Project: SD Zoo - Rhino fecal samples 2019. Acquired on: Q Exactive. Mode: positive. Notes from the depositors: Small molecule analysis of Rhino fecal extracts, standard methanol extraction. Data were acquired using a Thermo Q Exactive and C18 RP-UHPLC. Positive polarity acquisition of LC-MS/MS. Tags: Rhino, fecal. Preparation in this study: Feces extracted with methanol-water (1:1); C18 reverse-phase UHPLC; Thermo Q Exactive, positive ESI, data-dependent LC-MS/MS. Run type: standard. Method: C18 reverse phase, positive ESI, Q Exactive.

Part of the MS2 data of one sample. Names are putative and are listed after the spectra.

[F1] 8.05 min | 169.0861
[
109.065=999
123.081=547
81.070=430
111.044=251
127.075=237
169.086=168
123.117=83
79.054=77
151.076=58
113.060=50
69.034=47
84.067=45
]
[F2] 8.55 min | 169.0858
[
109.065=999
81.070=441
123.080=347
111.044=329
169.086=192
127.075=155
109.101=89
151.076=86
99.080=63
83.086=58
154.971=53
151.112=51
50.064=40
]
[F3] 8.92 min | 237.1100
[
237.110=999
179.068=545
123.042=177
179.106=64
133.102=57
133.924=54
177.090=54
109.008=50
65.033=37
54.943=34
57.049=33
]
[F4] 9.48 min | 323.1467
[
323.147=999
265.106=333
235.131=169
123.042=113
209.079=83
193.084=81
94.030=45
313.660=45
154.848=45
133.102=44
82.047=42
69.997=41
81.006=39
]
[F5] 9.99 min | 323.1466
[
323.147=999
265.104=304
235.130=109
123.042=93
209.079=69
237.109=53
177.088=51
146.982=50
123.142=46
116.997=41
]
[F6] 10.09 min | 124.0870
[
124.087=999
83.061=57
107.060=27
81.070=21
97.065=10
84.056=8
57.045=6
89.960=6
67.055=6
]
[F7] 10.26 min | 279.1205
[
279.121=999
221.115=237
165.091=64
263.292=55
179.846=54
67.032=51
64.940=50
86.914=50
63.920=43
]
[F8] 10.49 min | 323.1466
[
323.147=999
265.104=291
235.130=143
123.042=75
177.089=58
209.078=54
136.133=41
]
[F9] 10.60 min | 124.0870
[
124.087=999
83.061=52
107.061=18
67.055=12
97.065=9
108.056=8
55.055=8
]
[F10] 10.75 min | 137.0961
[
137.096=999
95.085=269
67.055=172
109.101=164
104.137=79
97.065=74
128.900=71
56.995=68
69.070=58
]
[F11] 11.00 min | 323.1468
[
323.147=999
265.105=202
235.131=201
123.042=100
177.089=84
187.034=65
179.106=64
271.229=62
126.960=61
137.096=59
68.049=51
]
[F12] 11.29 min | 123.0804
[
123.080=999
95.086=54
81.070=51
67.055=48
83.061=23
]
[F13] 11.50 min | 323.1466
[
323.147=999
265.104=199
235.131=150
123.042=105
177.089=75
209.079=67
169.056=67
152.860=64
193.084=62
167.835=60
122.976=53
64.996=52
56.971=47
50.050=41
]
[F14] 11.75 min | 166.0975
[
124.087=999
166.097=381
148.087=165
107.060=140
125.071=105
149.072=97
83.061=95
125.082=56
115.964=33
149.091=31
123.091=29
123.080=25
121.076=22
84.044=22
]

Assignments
F1 (169.0861): Likely formula C9H12O3 ([M+H]+, ion C9H13O3+). (p = 0.96).
Possible structures for C9H12O3 [M+H]+ (probability): 3-methyl-2-(3-oxobutyl)-2H-furan-5-one, CC(=O)CCC1OC(=O)C=C1C, p=40%; 3,5-dimethyl-5-(2-oxopropyl)furan-2-one, CC(=O)CC1(C)C=C(C)C(=O)O1, p=10%; CC(=O)CCC1=C(C)COC1=O (in silico), p=5%; something else, p=45%
Peaks: m/z 169.086 C9H13O3+ precursor; m/z 151.076 C9H11O2+ (H2O lost); m/z 127.075 C7H11O2+ (C2H2O lost); m/z 123.081 C8H11O+ (CH2O2 lost); m/z 113.060 C6H9O2+ (C3H4O lost); m/z 111.044 C6H7O2+ (C3H6O lost); m/z 109.065 C7H9O+ (C2H4O2 lost); m/z 81.070 C6H9+ (C3H4O3 lost); m/z 79.054 C6H7+ (C3H6O3 lost); m/z 69.034 C4H5O+ (C5H8O2 lost)
F2 (169.0858): Likely formula C9H12O3 ([M+H]+, ion C9H13O3+).
Possible structures for C9H12O3 [M+H]+ (probability): 3-methyl-2-(3-oxobutyl)-2H-furan-5-one, CC(=O)CCC1OC(=O)C=C1C, p=40%; 3,5-dimethyl-5-(2-oxopropyl)furan-2-one, CC(=O)CC1(C)C=C(C)C(=O)O1, p=10%; CC(=O)CCC1=C(C)COC1=O (in silico), p=5%; something else, p=45%
Peaks: m/z 169.086 C9H13O3+ precursor; m/z 151.076 C9H11O2+ (H2O lost); m/z 127.075 C7H11O2+ (C2H2O lost); m/z 123.080 C8H11O+ (CH2O2 lost); m/z 111.044 C6H7O2+ (C3H6O lost); m/z 109.065 C7H9O+ (C2H4O2 lost); m/z 99.080 C6H11O+ (C3H2O2 lost); m/z 83.086 C6H11+ (C3H2O3 lost); m/z 81.070 C6H9+ (C3H4O3 lost)
F3 (237.1100): The ion is C11H18NaO4+.
Peaks: m/z 237.110 C11H18NaO4+ precursor; m/z 179.106 C11H15O2+ (H3NaO2 lost); m/z 179.068 C8H12NaO3+ (C3H6O lost); m/z 177.090 C9H14NaO2+ (C2H4O2 lost); m/z 133.102 C10H13+ (CH5NaO4 lost); m/z 123.042 C5H8NaO2+ (C6H10O2 lost)
F4 (323.1467): Likely formula C15H24O6 ([M+Na]+, ion C15H24NaO6+). (p = 0.95).
Possible structures for C15H24O6 [M+Na]+ (probability): C=CCOC1C(C2COC(C)(C)O2)OC2OC(C)(C)OC21, p=6%; C=CCC1(O)C(C2COC(C)(C)O2)OC2OC(C)(C)OC21, p=6%; C=CC1(O)C2OC(C)(C)OC2OC1(C)C1COC(C)(C)O1, p=3%; something else, p=85%
Peaks: m/z 323.147 C15H24NaO6+ precursor; m/z 265.106 C12H18NaO5+ (C3H6O lost); m/z 235.131 C12H20NaO3+ (C3H4O3 lost); m/z 209.079 C9H14NaO4+ (C6H10O2 lost); m/z 193.084 C9H14NaO3+ (C6H10O3 lost); m/z 133.102 C10H13+ (C5H11NaO6 lost); m/z 123.042 C5H8NaO2+
F5 (323.1466): Likely formula C15H24O6 ([M+Na]+, ion C15H24NaO6+). (p = 0.95).
Peaks: m/z 323.147 C15H24NaO6+ precursor; m/z 265.104 C12H18NaO5+ (C3H6O lost); m/z 237.109 C11H18NaO4+ (C4H6O2 lost); m/z 235.130 C12H20NaO3+ (C3H4O3 lost); m/z 209.079 C9H14NaO4+ (C6H10O2 lost); m/z 177.088 C9H14NaO2+ (C6H10O4 lost); m/z 123.042 C5H8NaO2+
F6 (124.0870): The ion is C6H10N3+. (p = 1.00).
Peaks: m/z 124.087 C6H10N3+ precursor; m/z 107.060 C6H7N2+ (NH3 lost); m/z 84.056 C3H6N3+ (C3H4 lost); m/z 83.061 C4H7N2+ (C2H3N lost); m/z 67.055 C5H7+ (CH3N3 lost); m/z 57.045 C2H5N2+ (C4H5N lost)
F7 (279.1205): No confident match or formula.
F8 (323.1466): Likely formula C15H24O6 ([M+Na]+, ion C15H24NaO6+). (p = 0.98).
Peaks: m/z 323.147 C15H24NaO6+ precursor; m/z 265.104 C12H18NaO5+ (C3H6O lost); m/z 235.130 C12H20NaO3+ (C3H4O3 lost); m/z 209.078 C9H14NaO4+ (C6H10O2 lost); m/z 177.089 C9H14NaO2+ (C6H10O4 lost); m/z 123.042 C5H8NaO2+
F9 (124.0870): The ion is C6H10N3+. (p = 1.00).
Peaks: m/z 124.087 C6H10N3+ precursor; m/z 108.056 C5H6N3+ (CH4 lost); m/z 107.061 C6H7N2+ (NH3 lost); m/z 83.061 C4H7N2+ (C2H3N lost); m/z 67.055 C5H7+ (CH3N3 lost); m/z 55.055 C4H7+ (C2H3N3 lost)
F10 (137.0961): The ion is C9H13O+.
Possible structures for C9H12O [M+H]+ (probability): spiro[2.5]oct-7-ene-7-carbaldehyde, O=CC1=CC2(CCC1)CC2, p=20%; 3-(1-methylcyclopentyl)prop-2-ynal, CC1(C#CC=O)CCCC1, p=14%; spiro[oxirane-2,8'-tricyclo[3.2.1.02,4]octane], C1C2C1C1CCC2C12CO2, p=6%; something else, p=60%
Peaks: m/z 137.096 C9H13O+ precursor; m/z 109.101 C8H13+ (CO lost); m/z 97.065 C6H9O+ (C3H4 lost); m/z 95.085 C7H11+ (C2H2O lost); m/z 69.070 C5H9+ (C4H4O lost); m/z 67.055 C5H7+ (C4H6O lost)
F11 (323.1468): Likely formula C15H24O6 ([M+Na]+, ion C15H24NaO6+). (p = 0.91).
Peaks: m/z 323.147 C15H24NaO6+ precursor; m/z 265.105 C12H18NaO5+ (C3H6O lost); m/z 235.131 C12H20NaO3+ (C3H4O3 lost); m/z 179.106 C11H15O2+ (C4H9NaO4 lost); m/z 177.089 C9H14NaO2+ (C6H10O4 lost); m/z 137.096 C9H13O+ (C6H11NaO5 lost); m/z 123.042 C5H8NaO2+
F12 (123.0804): Likely formula C8H10O ([M+H]+, ion C8H11O+). (p = 0.96).
Possible structures for C8H10O [M+H]+ (probability): 2-Phenylethanol, OCCc1ccccc1, p=17%; 4-Ethylphenol, CCc1ccc(O)cc1, p=6%; 2,6-Xylenol, Cc1cccc(C)c1O, p=5%; 2-Methylbenzyl alcohol, Cc1ccccc1CO, p=4%; 3,4-Xylenol, Cc1ccc(O)cc1C, p=3%; something else, p=65%
Peaks: m/z 123.080 C8H11O+ precursor; m/z 95.086 C7H11+ (CO lost); m/z 81.070 C6H9+ (C2H2O lost); m/z 67.055 C5H7+ (C3H4O lost)
F13 (323.1466): Likely formula C15H24O6 ([M+Na]+, ion C15H24NaO6+). (p = 0.92).
Possible structures for C15H24O6 [M+Na]+ (probability): C=CCOC1C(C2COC(C)(C)O2)OC2OC(C)(C)OC21, p=6%; C=CCC1(O)C(C2COC(C)(C)O2)OC2OC(C)(C)OC21, p=6%; C=CC1(O)C2OC(C)(C)OC2OC1(C)C1COC(C)(C)O1, p=3%; something else, p=85%
Peaks: m/z 323.147 C15H24NaO6+ precursor; m/z 265.104 C12H18NaO5+ (C3H6O lost); m/z 235.131 C12H20NaO3+ (C3H4O3 lost); m/z 209.079 C9H14NaO4+ (C6H10O2 lost); m/z 193.084 C9H14NaO3+ (C6H10O3 lost); m/z 177.089 C9H14NaO2+ (C6H10O4 lost); m/z 123.042 C5H8NaO2+
F14 (166.0975): Likely formula C8H11N3O ([M+H]+, ion C8H12N3O+).
Possible structures for C8H11N3O [M+H]+ (probability): N-(2,5-dimethylpyrimidin-4-yl)acetamide, CC(=O)Nc1nc(C)ncc1C (in silico), p=9%; CC(=O)Nc1cnc(C)nc1C (in silico), p=4%; CC(=O)Nc1nc(C)cnc1C (in silico), p=4%; something else, p=83%
Peaks: m/z 166.097 C8H12N3O+ precursor; m/z 149.072 C8H9N2O+ (NH3 lost); m/z 148.087 C8H10N3+ (H2O lost); m/z 125.071 C6H9N2O+ (C2H3N lost); m/z 124.087 C6H10N3+ (C2H2O lost); m/z 107.060 C6H7N2+ (C2H5NO lost); m/z 83.061 C4H7N2+ (C4H5NO lost)
